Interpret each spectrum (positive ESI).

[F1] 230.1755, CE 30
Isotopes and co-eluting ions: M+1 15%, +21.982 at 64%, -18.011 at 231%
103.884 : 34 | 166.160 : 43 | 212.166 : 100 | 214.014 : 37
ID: Composition C12H24NO3+; not identified further. tR 283 s.
Peaks:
  212.166 = C12H22NO2+
  166.160 = C11H20N+
Ranked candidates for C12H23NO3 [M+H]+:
  O=C(O)CCCCCCCN1CCOCC1 (in silico) 0.07
  7-butyl-1,2,3,5,6,7,8,8a-octahydroindolizine-1,2,8-triol, CCCCC1CCN2CC(O)C(O)C2C1O 0.04
  not listed 0.89

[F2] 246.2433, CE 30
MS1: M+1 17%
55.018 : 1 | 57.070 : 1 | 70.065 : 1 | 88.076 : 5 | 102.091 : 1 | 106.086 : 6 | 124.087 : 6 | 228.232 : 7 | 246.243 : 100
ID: Composition C14H32NO2+; not identified further. tR 283 s.
Peaks:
  246.243 = C14H32NO2+ precursor
  228.232 = C14H30NO+
  57.070 = C4H9+
  55.018 = C3H3O+

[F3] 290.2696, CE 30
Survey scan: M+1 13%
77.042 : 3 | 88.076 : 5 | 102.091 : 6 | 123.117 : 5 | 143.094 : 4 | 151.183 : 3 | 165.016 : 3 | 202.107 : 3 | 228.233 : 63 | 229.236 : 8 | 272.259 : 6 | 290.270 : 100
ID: C16H36NO3+; most likely C16H35NO3 as [M+H]+. No structure assigned. tR 286 s.
Peaks:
  290.270 = C16H36NO3+ precursor
  272.259 = C16H34NO2+
  228.233 = C14H30NO+
  123.117 = C9H15+
  102.091 = C5H12NO+
  88.076 = C4H10NO+
Ranked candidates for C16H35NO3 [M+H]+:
  N,N-bis(2-hydroxyethyl)dodecan-1-amine oxide, CCCCCCCCCCCC[N+]([O-])(CCO)CCO 0.23
  2-[decyl-[2-(2-hydroxyethoxy)ethyl]amino]ethanol, CCCCCCCCCCN(CCO)CCOCCO 0.21
  1-[bis(2-hydroxyethyl)amino]dodecan-2-ol, CCCCCCCCCCC(O)CN(CCO)CCO 0.05
  not listed 0.51

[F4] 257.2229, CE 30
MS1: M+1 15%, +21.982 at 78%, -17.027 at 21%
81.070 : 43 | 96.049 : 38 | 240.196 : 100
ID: Composition C14H29N2O2+; not identified further. tR 286 s.
Peaks:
  240.196 = C14H26NO2+
  81.070 = C6H9+

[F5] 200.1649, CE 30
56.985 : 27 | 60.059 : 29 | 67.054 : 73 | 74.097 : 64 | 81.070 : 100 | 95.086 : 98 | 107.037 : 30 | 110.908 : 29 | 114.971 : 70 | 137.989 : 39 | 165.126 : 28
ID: Composition C11H22NO2+; not identified further. tR 287 s.
Peaks:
  95.086 = C7H11+
  81.070 = C6H9+
  67.054 = C5H7+

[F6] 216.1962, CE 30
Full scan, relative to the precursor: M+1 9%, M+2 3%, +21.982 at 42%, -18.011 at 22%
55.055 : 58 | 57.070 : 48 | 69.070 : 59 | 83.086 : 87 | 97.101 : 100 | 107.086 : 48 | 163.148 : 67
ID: Composition C12H26NO2+; not identified further. tR 287 s.
Peaks:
  163.148 = C12H19+
  107.086 = C8H11+
  97.101 = C7H13+
  83.086 = C6H11+
  69.070 = C5H9+
  57.070 = C4H9+
  55.055 = C4H7+

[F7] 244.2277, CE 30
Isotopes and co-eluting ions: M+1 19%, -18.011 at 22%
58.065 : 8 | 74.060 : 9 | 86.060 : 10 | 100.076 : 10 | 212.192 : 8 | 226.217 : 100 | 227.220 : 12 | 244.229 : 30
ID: C14H30NO2+; most likely C14H29NO2 as [M+H]+. No structure assigned. tR 290 s.
Peaks:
  244.229 = C14H30NO2+ precursor
  226.217 = C14H28NO+
  100.076 = C5H10NO+
  86.060 = C4H8NO+
  74.060 = C3H8NO+
  58.065 = C3H8N+

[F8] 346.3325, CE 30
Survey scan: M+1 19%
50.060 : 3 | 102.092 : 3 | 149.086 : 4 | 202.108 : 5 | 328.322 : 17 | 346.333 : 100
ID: Composition C20H44NO3+; not identified further. tR 294 s.
Peaks:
  346.333 = C20H44NO3+ precursor
  328.322 = C20H42NO2+
  102.092 = C5H12NO+

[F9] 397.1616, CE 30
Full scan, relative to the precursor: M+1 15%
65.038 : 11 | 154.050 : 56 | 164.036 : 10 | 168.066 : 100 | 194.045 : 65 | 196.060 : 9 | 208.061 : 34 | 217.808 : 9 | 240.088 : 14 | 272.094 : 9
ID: Composition C18H25N2O8+; not identified further. tR 295 s.
Peaks:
  208.061 = C10H10NO4+
  196.060 = C9H10NO4+
  194.045 = C9H8NO4+
  168.066 = C8H10NO3+
  154.050 = C7H8NO3+
  65.038 = C5H5+

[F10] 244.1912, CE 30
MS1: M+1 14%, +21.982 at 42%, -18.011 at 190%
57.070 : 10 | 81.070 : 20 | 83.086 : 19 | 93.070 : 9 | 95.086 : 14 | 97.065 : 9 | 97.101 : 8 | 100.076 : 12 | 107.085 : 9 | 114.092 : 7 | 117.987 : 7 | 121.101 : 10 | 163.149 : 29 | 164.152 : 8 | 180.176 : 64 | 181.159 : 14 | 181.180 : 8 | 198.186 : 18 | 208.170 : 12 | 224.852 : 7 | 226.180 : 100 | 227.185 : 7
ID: C13H26NO3+; most likely C13H25NO3 as [M+H]+. No structure assigned. Likely class: Fatty Acyls. tR 296 s.
Peaks:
  226.180 = C13H24NO2+
  208.170 = C13H22NO+
  198.186 = C12H24NO+
  181.159 = C12H21O+
  180.176 = C12H22N+
  163.149 = C12H19+
  121.101 = C9H13+
  114.092 = C6H12NO+
  107.085 = C8H11+
  100.076 = C5H10NO+
  97.101 = C7H13+
  97.065 = C6H9O+
  95.086 = C7H11+
  93.070 = C7H9+
  83.086 = C6H11+
  81.070 = C6H9+
  57.070 = C4H9+
Ranked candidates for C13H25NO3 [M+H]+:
  13-amino-13-oxotridecanoic acid, NC(=O)CCCCCCCCCCCC(=O)O (in silico) 0.21
  not listed 0.79

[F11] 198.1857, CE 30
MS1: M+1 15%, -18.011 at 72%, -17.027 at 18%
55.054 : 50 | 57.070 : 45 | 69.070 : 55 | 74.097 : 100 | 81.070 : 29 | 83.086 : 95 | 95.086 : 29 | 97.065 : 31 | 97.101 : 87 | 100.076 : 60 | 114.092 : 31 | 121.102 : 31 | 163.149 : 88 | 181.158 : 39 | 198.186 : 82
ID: Composition C12H24NO+; not identified further. tR 297 s.
Peaks:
  198.186 = C12H24NO+ precursor
  181.158 = C12H21O+
  163.149 = C12H19+
  121.102 = C9H13+
  114.092 = C6H12NO+
  100.076 = C5H10NO+
  97.101 = C7H13+
  97.065 = C6H9O+
  95.086 = C7H11+
  83.086 = C6H11+
  81.070 = C6H9+
  74.097 = C4H12N+
  69.070 = C5H9+
  57.070 = C4H9+
  55.054 = C4H7+

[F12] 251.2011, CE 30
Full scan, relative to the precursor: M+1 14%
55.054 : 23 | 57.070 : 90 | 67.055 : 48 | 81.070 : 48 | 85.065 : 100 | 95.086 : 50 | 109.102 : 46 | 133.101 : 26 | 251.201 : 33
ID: Composition C16H27O2+; not identified further. tR 305 s.
Peaks:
  251.201 = C16H27O2+ precursor
  133.101 = C10H13+
  109.102 = C8H13+
  95.086 = C7H11+
  85.065 = C5H9O+
  81.070 = C6H9+
  67.055 = C5H7+
  57.070 = C4H9+
  55.054 = C4H7+

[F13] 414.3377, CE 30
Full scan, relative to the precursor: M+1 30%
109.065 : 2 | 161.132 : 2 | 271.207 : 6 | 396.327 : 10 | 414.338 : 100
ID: C27H44NO2+; most likely C27H43NO2 as [M+H]+. No structure assigned. Likely class: Steroids and steroid derivatives. tR 307 s.
Peaks:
  414.338 = C27H44NO2+ precursor
  396.327 = C27H42NO+
  271.207 = C19H27O+
  161.132 = C12H17+
  109.065 = C7H9O+
Ranked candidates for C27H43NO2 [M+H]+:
  Solasodine, CC1CCC2(NC1)OC1CC3C4CC=C5CC(O)CCC5(C)C4CCC3(C)C1C2C 0.30
  CC1CCC2(NC1)OC1CC3C4CCC5CCC=C(O)C5(C)C4CCC3(C)C1C2C 0.09
  not listed 0.61

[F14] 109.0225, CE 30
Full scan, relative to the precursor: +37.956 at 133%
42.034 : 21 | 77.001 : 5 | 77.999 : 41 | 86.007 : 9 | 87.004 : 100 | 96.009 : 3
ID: Not annotated. tR 312 s.

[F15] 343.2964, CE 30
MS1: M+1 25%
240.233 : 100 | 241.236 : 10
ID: Composition C19H39N2O3+; not identified further. Likely class: Carboxylic acids and derivatives. tR 315 s.
Peaks:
  240.233 = C15H30NO+

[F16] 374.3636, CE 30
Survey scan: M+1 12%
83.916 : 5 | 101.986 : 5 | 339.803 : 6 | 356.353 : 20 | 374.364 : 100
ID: Composition C22H48NO3+; not identified further. tR 316 s.
Peaks:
  374.364 = C22H48NO3+ precursor
  356.353 = C22H46NO2+

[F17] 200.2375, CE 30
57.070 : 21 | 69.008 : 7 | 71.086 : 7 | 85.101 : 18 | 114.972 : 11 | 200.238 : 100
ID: Composition C13H30N+; not identified further. Likely class: Organonitrogen compounds. tR 317 s.
Peaks:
  200.238 = C13H30N+ precursor
  85.101 = C6H13+
  71.086 = C5H11+
  57.070 = C4H9+

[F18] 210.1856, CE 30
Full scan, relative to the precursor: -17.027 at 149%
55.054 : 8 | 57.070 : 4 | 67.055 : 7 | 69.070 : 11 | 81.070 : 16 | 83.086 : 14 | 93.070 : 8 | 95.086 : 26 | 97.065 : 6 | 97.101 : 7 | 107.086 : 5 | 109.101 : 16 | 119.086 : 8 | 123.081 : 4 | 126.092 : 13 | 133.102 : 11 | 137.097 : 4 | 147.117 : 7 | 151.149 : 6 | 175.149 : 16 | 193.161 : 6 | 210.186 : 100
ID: Composition C13H24NO+; not identified further. tR 319 s.
Peaks:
  210.186 = C13H24NO+ precursor
  175.149 = C13H19+
  151.149 = C11H19+
  147.117 = C11H15+
  137.097 = C9H13O+
  133.102 = C10H13+
  126.092 = C7H12NO+
  123.081 = C8H11O+
  109.101 = C8H13+
  107.086 = C8H11+
  97.101 = C7H13+
  97.065 = C6H9O+
  95.086 = C7H11+
  93.070 = C7H9+
  83.086 = C6H11+
  81.070 = C6H9+
  69.070 = C5H9+
  67.055 = C5H7+
  57.070 = C4H9+
  55.054 = C4H7+

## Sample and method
MS platform: Thermo Orbitrap Exploris 120
Study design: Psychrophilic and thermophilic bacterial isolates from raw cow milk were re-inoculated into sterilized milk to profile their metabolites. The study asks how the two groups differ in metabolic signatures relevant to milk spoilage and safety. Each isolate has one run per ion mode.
Material: sterilized milk culture
Strain: isolate A40
Group: psychrophile
Treatment: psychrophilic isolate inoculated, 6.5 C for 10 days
Method: positive ion mode
Dataset: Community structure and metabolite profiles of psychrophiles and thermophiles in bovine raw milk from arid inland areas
